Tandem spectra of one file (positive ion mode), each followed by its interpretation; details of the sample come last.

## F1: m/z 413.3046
strong (>30%): 413.3050 [C27H41O3+ (precursor)] 109.1011 [C8H13+] 105.0699 [C8H9+] 95.0855 [C7H11+] 81.0699 [C6H9+] 69.0700 [C5H9+]
medium (5-30%): 395.2943 [C27H39O2+ loss of H2O] 145.1010 [C11H13+] 131.0856 [C10H11+] 119.0856 [C9H11+] 107.0855 [C8H11+] 93.0699 [C7H9+] 91.0541 [C7H7+] 67.0543 [C5H7+]
Call: The ion is best explained as C27H41O3+. Eluted at 3.0 min.

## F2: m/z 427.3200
strong (>30%): 427.3200 [C28H43O3+ (precursor)] 107.0855 [C8H11+] 105.0698 [C8H9+] 95.0855 [C7H11+] 93.0698 [C7H9+] 81.0698 [C6H9+]
medium (5-30%): 409.3099 [C28H41O2+ loss of H2O] 131.0854 [C10H11+] 121.1011 [C9H13+] 119.0855 [C9H11+] 109.1011 [C8H13+] 91.0542 [C7H7+] 69.0699 [C5H9+] 55.0545 [C4H7+]
Call: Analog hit: enoxolone | CC1(C(=O)O)CCC2(C)CCC3(C)C(=CC(=O)C4C5(C)CCC(O)C(C)(C)C5CCC43C)C2C1 | [M+H-H2O]+ | delta -26.0157 | -C2H2. That gives C28H43O3+. The link is tentative. Eluted at 3.0 min.

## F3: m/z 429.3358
strong (>30%): 411.3246 [C28H43O2+ loss of H2O] 197.0809 131.0855 [C10H11+] 121.1011 [C9H13+] 119.0855 [C9H11+] 107.0854 [C8H11+] 105.0698 [C8H9+] 95.0855 [C7H11+] 93.0698 [C7H9+] 91.0540 [C7H7+] 81.0698 [C6H9+] 69.0699 [C5H9+] 67.0544 [C5H7+] 57.0702 [C4H9+]
Call: Level 4: C28H44O3 | [M+H]+. Eluted at 3.2 min.

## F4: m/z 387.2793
strong (>30%): 387.2798 [C27H35N2+ (precursor)] 214.1591 [C15H20N+]
medium (5-30%): 357.2327 [C25H29N2+ loss of C2H6] 199.1357 [C14H17N+•] 198.1274 [C14H16N+] 184.1126 [C13H14N+] 184.0734 172.1123 [C12H14N+] 171.1045 158.0967 [C11H12N+]
Call: Composition C27H35N2+; not identified further. Eluted at 3.5 min.

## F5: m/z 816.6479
strong (>30%): 184.0734 [C5H15NO4P+] 86.0964 [C5H12N+]
medium (5-30%): 185.0770 124.9998 [C2H6O4P+] 71.0730 60.0811 [C3H10N+]
weak (<5%): 98.9842 [H4O4P+]
Call: Lipid PC 38:1 (C46H90NO8P, [M+H]+); chains and positions are not fixed. Eluted at 3.5 min.

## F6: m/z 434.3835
strong (>30%): 425.2999 167.0911 [C6H15O5+] 149.0807 [C6H13O4+] 131.0702 [C6H11O3+] 97.1013 [C7H13+] 95.0853 [C7H11+] 86.0964 83.0855 [C6H11+] 75.0441 [C3H7O2+] 69.0700 [C5H9+] 57.0701 [C4H9+] 57.0338 [C3H5O+] 55.0546 [C4H7+]
medium (5-30%): 111.1166 [C8H15+]
Call: Composition C24H52NO5+; not identified further. Likely class: Glycerolipids. Eluted at 3.2 min.

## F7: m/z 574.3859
strong (>30%): 184.0733 [C5H15NO4P+] 104.1069 [C5H14NO+] 86.0964 [C5H12N+]
medium (5-30%): 574.3859 [C30H57NO7P+ (precursor)] 389.3047 [C25H41O3+] 124.9997 [C2H6O4P+] 98.9841 [H4O4P+] 71.0729 60.0810 [C3H10N+]
weak (<5%): 556.3751 91.0542 88.0392 [C3H6NO2+] 81.0699 67.0543 [C5H7+]
Call: Level 3: LPC 22:3 | C30H56NO7P | [M+H]+. Eluted at 3.0 min.

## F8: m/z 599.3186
strong (>30%): 339.2889 [C21H39O3+]
medium (5-30%): 121.1011 [C9H13+] 98.9842 [H4O4P+] 97.1011 [C7H13+] 95.0855 [C7H11+] 93.0698 [C7H9+] 83.0855 [C6H11+] 81.0699 [C6H9+] 79.0542 [C6H7+] 69.0699 [C5H9+] 67.0543 [C5H7+] 57.0702 [C4H9+] 57.0338 [C3H5O+] 55.0545 [C4H7+]
Call: Lipid LPI 18:1 (C27H51O12P, [M+H]+); chains and positions are not fixed. Eluted at 3.0 min.

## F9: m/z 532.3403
strong (>30%): 184.0733 [C5H15NO4P+] 104.1070 [C5H14NO+] 86.0964 [C5H12N+]
medium (5-30%): 532.3406 [C27H51NO7P+ (precursor)] 124.9998 [C2H6O4P+] 81.0702 [C6H9+] 71.0731 67.0543 [C5H7+] 60.0810 [C3H10N+]
weak (<5%): 514.3275 [C27H49NO6P+ loss of H2O] 339.2893 [C21H39O3+] 95.0854 [C7H11+] 93.0699 [C7H9+] 58.0654 [C3H8N+]
Call: Lipid: LPC 19:3 (C27H50NO7P, [M+H]+). Eluted at 2.9 min.

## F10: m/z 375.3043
strong (>30%): 375.3047 [C28H39+ (precursor)]
medium (5-30%): 249.1638 [C19H21+] 235.1482 [C18H19+] 223.1484 [C17H19+] 221.1328 [C17H17+] 209.1327 [C16H17+] 195.1171 [C15H15+] 157.1013 [C12H13+] 109.1010 [C8H13+] 95.0857 [C7H11+] 83.0856 [C6H11+] 81.0698 [C6H9+] 69.0700 [C5H9+] 55.0546 [C4H7+]
Call: Composition C28H39+; not identified further. Eluted at 3.2 min.

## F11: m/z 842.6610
strong (>30%): 184.0733 [C5H15NO4P+] 86.0964 [C5H12N+]
medium (5-30%): 124.9998 [C2H6O4P+] 60.0810 [C3H10N+]
weak (<5%): 98.9841 71.0730
Call: Fragments are those of a phosphatidylcholine. Mass fits PC 40:2, C48H92NO8P, as [M+H]+. Eluted at 3.6 min.

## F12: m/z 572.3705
strong (>30%): 184.0733 124.9998 104.1069 [C5H14NO+] 86.0964 [C5H12N+]
medium (5-30%): 572.3702 [C28H56NNaO7P+ (precursor)] 554.3599 [C28H54NNaO6P+ loss of H2O] 98.9841 71.0730 60.0810 [C3H10N+]
Call: Composition C28H56NNaO7P+; not identified further. Likely class: Glycerophospholipids. Another ion of the same compound would help confirm this. Eluted at 3.0 min.

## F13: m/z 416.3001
strong (>30%): 227.1277 [C12H19O4+] 171.0651 [C8H11O4+] 153.0545 [C8H9O3+] 125.0597 [C7H9O2+]
medium (5-30%): 135.0440 [C8H7O2+] 120.0888 119.0855 [C9H11+] 107.0491 [C7H7O+] 97.0649 [C6H9O+] 81.0699 [C6H9+] 79.0542 [C6H7+] 71.0857 [C5H11+] 57.0702 [C4H9+] 55.0181 [C3H3O+]
Call: Composition C22H42NO6+; not identified further. Likely class: Carboxylic acids and derivatives. Eluted at 3.3 min.

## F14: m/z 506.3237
strong (>30%): 184.0734 [C5H15NO4P+] 104.1070 [C5H14NO+] 86.0964 [C5H12N+]
medium (5-30%): 506.3242 [C25H49NO7P+ (precursor)] 124.9999 [C2H6O4P+] 71.0730 60.0811 [C3H10N+]
weak (<5%): 488.3134 [C25H47NO6P+ loss of H2O] 98.9842
Call: Fragments are those of a lysophosphatidylcholine. Mass fits LPC 17:2, C25H48NO7P, as [M+H]+. Eluted at 2.8 min.

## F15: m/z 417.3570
strong (>30%): 167.0913 [C6H15O5+] 97.1012 [C7H13+] 83.0855 [C6H11+] 75.0441 [C3H7O2+] 69.0699 [C5H9+] 57.0702 [C4H9+] 57.0338 [C3H5O+] 55.0545 [C4H7+]
medium (5-30%): 149.0808 [C6H13O4+] 131.0703 [C6H11O3+] 111.1168 [C8H15+] 95.0855 [C7H11+] 81.0699 [C6H9+] 59.0494 [C3H7O+]
Call: Tentative composition C24H49O5+. Likely class: Glycerolipids. Eluted at 3.2 min.

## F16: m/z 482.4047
strong (>30%): 465.3781 [C25H53O7+ loss of NH3] 283.1750 [C12H27O7+] 133.0859 89.0597 71.0856 [C5H11+] 57.0702 [C4H9+]
medium (5-30%): 341.3039 184.0733 177.1120 104.1070 86.0965 85.1012 [C6H13+] 75.0441 [C3H7O2+] 69.0701 [C5H9+]
Call: C25H56NO7+; most likely C25H52O7 as [M+NH4]+. No structure assigned. Likely class: Organooxygen compounds. Eluted at 3.1 min.
Candidates for C25H52O7 [M+NH4]+, with the chance of each: CCCCCCCCCCCCCOCCOCCOCCOCCOCCOCCO, p=0.30; CC(C)CCCCCCCCCCOCCOCCOCCOCCOCCOCCO, p=0.11; something else, p=0.59

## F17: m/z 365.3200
strong (>30%): 365.3203 [C27H41+ (precursor)] 159.1168 [C12H15+] 147.1168 [C11H15+] 145.1012 [C11H13+] 131.0857 [C10H11+] 121.1014 [C9H13+] 117.0697 [C9H9+] 109.1011 [C8H13+] 107.0856 [C8H11+] 105.0699 [C8H9+] 95.0856 [C7H11+] 93.0698 [C7H9+] 81.0699 [C6H9+] 69.0700 [C5H9+]
Call: Composition C27H41+; not identified further. Likely class: Steroids and steroid derivatives. Eluted at 3.6 min.

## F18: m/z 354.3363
strong (>30%): 354.3379 [C22H44NO2+ (precursor)] 319.2993 [C22H39O+ loss of H2O + NH3] 184.0736 111.1167 [C8H15+] 109.1013 [C8H13+] 97.1013 [C7H13+] 95.0856 [C7H11+] 83.0855 [C6H11+] 81.0699 [C6H9+] 71.0857 [C5H11+] 69.0700 [C5H9+] 67.0544 [C5H7+] 57.0702 [C4H9+] 55.0545 [C4H7+]
Call: Best formula C22H43NO2 as [M+H]+; not identified further. Eluted at 3.3 min.

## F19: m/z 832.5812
strong (>30%): 649.5160 184.0734 146.9817 [C2H5NaO4P+] 86.0964 [C5H12N+]
medium (5-30%): 832.5820 [C46H84NNaO8P+ (precursor)] 773.5078 [C43H75NaO8P+ loss of C3H9N] 124.9998 105.0699 [C8H9+] 95.0855 [C7H11+] 91.0542 [C7H7+] 81.0699 [C6H9+] 79.0543 [C6H7+] 71.0730 67.0543
Call: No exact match. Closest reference: PC 36:4 ([M+Na]+ 804.5514), shifted by +28.0313 (+C2H4). Formula C46H84NO8P, [M+Na]+. Treat the relationship as a lead only. Eluted at 3.4 min.

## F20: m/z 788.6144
strong (>30%): 184.0732 [C5H15NO4P+] 86.0964 [C5H12N+]
medium (5-30%): 124.9998 [C2H6O4P+] 60.0810 [C3H10N+]
weak (<5%): 185.0768 98.9841 [H4O4P+] 71.0730
Call: Lipid PC 36:1 (C44H86NO8P, [M+H]+); chains and positions are not fixed. Eluted at 3.3 min.

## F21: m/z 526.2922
strong (>30%): 385.2732 [C25H37O3+] 341.3048 [C21H41O3+] 155.0103 [C3H8O5P+] 106.0498 [C3H8NO3+] 104.1070 [C5H14NO+] 98.9830 88.0381 86.0953
medium (5-30%): 421.2706 [C21H42O6P+] 124.9998 [C2H6O4P+] 91.0531 81.0688 67.0534 [C5H7+] 57.0693 [C4H9+]
Call: Composition C27H45NO7P+; not identified further. Likely class: Glycerophospholipids. Eluted at 2.9 min.

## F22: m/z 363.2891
strong (>30%): 363.2889 [C23H39O3+ (precursor)] 95.0855 [C7H11+] 93.0699 [C7H9+] 91.0542 [C7H7+] 81.0699 [C6H9+] 79.0542 [C6H7+] 67.0543 [C5H7+]
medium (5-30%): 121.1011 [C9H13+] 109.1011 [C8H13+] 107.0855 [C8H11+] 69.0700 [C5H9+] 57.0702 [C4H9+] 57.0338 [C3H5O+] 55.0545 [C4H7+]
Call: Composition C23H39O3+; not identified further. Eluted at 3.0 min.

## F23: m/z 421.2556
strong (>30%): 421.2558 [C22H38NaO6+ (precursor)]
medium (5-30%): 376.2591 171.0651 [C8H11O4+] 155.0102 153.0545 [C8H9O3+] 125.0597 [C7H9O2+] 57.0702 [C4H9+]
weak (<5%): 227.1273 [C12H19O4+] 172.1407 171.1379 [C10H19O2+] 98.9842 81.0700 [C6H9+] 79.0543 [C6H7+] 71.0856 [C5H11+]
Call: Composition C22H38NaO6+; not identified further. Likely class: Carboxylic acids and derivatives. Another ion of the same compound would help confirm this. Eluted at 3.3 min.

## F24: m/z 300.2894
strong (>30%): 300.2897 [C18H38NO2+ (precursor)] 62.0603 [C2H8NO+]
medium (5-30%): 283.2630 [C18H35O2+ loss of NH3] 95.0856 [C7H11+] 81.0699 [C6H9+] 71.0856 [C5H11+] 57.0702 [C4H9+]
weak (<5%): 282.2794 [C18H36NO+ loss of H2O] 85.1011 [C6H13+] 69.0699 [C5H9+] 67.0544 [C5H7+]
Call: [M+H]+ of Palmitoylethanolamide (C18H37NO2); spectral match. CCCCCCCCCCCCCCCC(=O)NCCO The spectrum does not place double bonds or branches. Belongs to Organic acids and derivatives > Carboximidic acids and derivatives. Eluted at 3.1 min.

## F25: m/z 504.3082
strong (>30%): 363.2893 [C23H39O3+]
medium (5-30%): 121.1012 [C9H13+] 107.0856 [C8H11+] 98.9842 [H4O4P+] 95.0855 [C7H11+] 93.0699 [C7H9+] 91.0542 [C7H7+] 86.0964 81.0699 [C6H9+] 79.0543 [C6H7+] 69.0700 [C5H9+] 67.0544 [C5H7+] 62.0603 [C2H8NO+] 55.0546 [C4H7+]
Call: Fragments are those of a lysophosphatidylethanolamine. Mass fits LPE 20:3, C25H46NO7P, as [M+H]+. Eluted at 2.9 min.

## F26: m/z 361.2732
strong (>30%): 361.2730 [C23H37O3+ (precursor)] 119.0855 [C9H11+] 105.0698 [C8H9+] 95.0855 [C7H11+] 93.0698 [C7H9+] 91.0542 [C7H7+] 81.0698 [C6H9+] 79.0542 [C6H7+] 69.0699 [C5H9+] 67.0543 [C5H7+] 55.0545 [C4H7+]
medium (5-30%): 133.1011 [C10H13+] 107.0855 [C8H11+] 57.0338 [C3H5O+]
Call: Composition C23H37O3+; not identified further. Eluted at 2.9 min.

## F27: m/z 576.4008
strong (>30%): 184.0733 [C5H15NO4P+] 104.1069 [C5H14NO+] 86.0964 [C5H12N+]
medium (5-30%): 576.4090 [C30H59NO7P+ (precursor)] 391.3202 [C25H43O3+] 124.9998 [C2H6O4P+] 98.9842 [H4O4P+] 81.0699 [C6H9+] 67.0544 [C5H7+] 60.0810 [C3H10N+]
weak (<5%): 95.0856 [C7H11+] 93.0698 79.0542 71.0730
Call: [M+H]+ of LPC 22:2, C30H58NO7P (rule-based lipid annotation). Eluted at 3.1 min.

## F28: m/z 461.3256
strong (>30%): 443.3152 [C28H43O4+ loss of H2O] 425.3051 [C28H41O3+ loss of 2 H2O] 365.2832 [C26H37O+ loss of C2H8O4] 159.0805 [C11H11O+] 145.0647 [C10H9O+] 143.0703 [C7H11O3+] 119.0857 [C9H11+] 109.1013 [C8H13+] 107.0854 [C8H11+] 95.0855 [C7H11+] 93.0698 [C7H9+] 81.0699 [C6H9+] 69.0700 [C5H9+] 55.0545 [C4H7+]
Call: Composition C28H45O5+; not identified further. Eluted at 3.1 min.

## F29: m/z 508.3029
strong (>30%): 367.2838 [C22H39O4+] 104.1069 [C5H14NO+]
medium (5-30%): 184.0733 [C5H15NO4P+] 124.9998 [C2H6O4P+] 97.1012 [C7H13+] 95.0855 [C7H11+] 93.0699 [C7H9+] 86.0964 [C5H12N+] 83.0855 [C6H11+] 81.0699 [C6H9+] 69.0700 [C5H9+] 67.0543 [C5H7+] 60.0810 [C3H10N+] 55.0546 [C4H7+]
Call: Composition C24H47NO8P+; not identified further. Eluted at 3.0 min.

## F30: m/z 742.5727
strong (>30%): 184.0733 86.0964 [C5H12N+]
medium (5-30%): 124.9998 60.0810 [C3H10N+]
weak (<5%): 98.9841 71.0730
Call: Composition C40H82NNaO7P+; not identified further. Likely class: Glycerophospholipids. Another ion of the same compound would help confirm this. Eluted at 3.4 min.

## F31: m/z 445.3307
strong (>30%): 445.3339 [C28H45O4+ (precursor)] 427.3205 [C28H43O3+ loss of H2O] 409.3096 [C28H41O2+ loss of 2 H2O] 145.1012 [C11H13+] 133.1012 [C10H13+] 121.1011 [C9H13+] 109.1012 [C8H13+] 107.0855 [C8H11+] 105.0698 [C8H9+] 95.0855 [C7H11+] 93.0699 [C7H9+] 81.0699 [C6H9+] 69.0700 [C5H9+] 55.0546 [C4H7+]
Call: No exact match. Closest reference: Deoxycholic acid, CC(CCC(=O)O)C1CCC2C3CCC4CC(O)CCC4(C)C3CC(O)C12C ([M+H-H2O]+ 375.2894), shifted by +70.0419 (+C4H6O). Ion formula C28H45O4+. The link is tentative. Eluted at 3.1 min.

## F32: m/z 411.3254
strong (>30%): 411.3244 [C28H43O2+ (precursor)] 393.3145 [C28H41O+ loss of H2O] 225.0757 105.0698 [C8H9+] 95.0855 [C7H11+] 81.0698 [C6H9+] 69.0700 [C5H9+]
medium (5-30%): 157.1011 [C12H13+] 145.1011 [C11H13+] 119.0854 [C9H11+] 109.1010 [C8H13+] 107.0853 [C8H11+] 93.0698 [C7H9+] 55.0545 [C4H7+]
Call: Composition C28H43O2+; not identified further. Eluted at 3.1 min.

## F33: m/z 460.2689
strong (>30%): 119.0855 [C9H11+]
medium (5-30%): 415.2115 [C24H31O6+ loss of C2H7N] 135.0804 [C9H11O+] 107.0855 [C8H11+] 69.0336 [C4H5O+]
weak (<5%): 281.1383 91.0541
Call: The ion is best explained as C26H38NO6+. Eluted at 2.8 min.

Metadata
Source: Mus musculus
MS platform: Q Exactive
Preparation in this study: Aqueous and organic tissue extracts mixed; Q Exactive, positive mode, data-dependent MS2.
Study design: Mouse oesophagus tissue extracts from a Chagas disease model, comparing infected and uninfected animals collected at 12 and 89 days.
Extract: aqueous and organic extracts mixed
Method: Q Exactive, positive mode, ddMS2
Material: oesophagus tissue
Project: Mice GIMap Oesophagus Positive
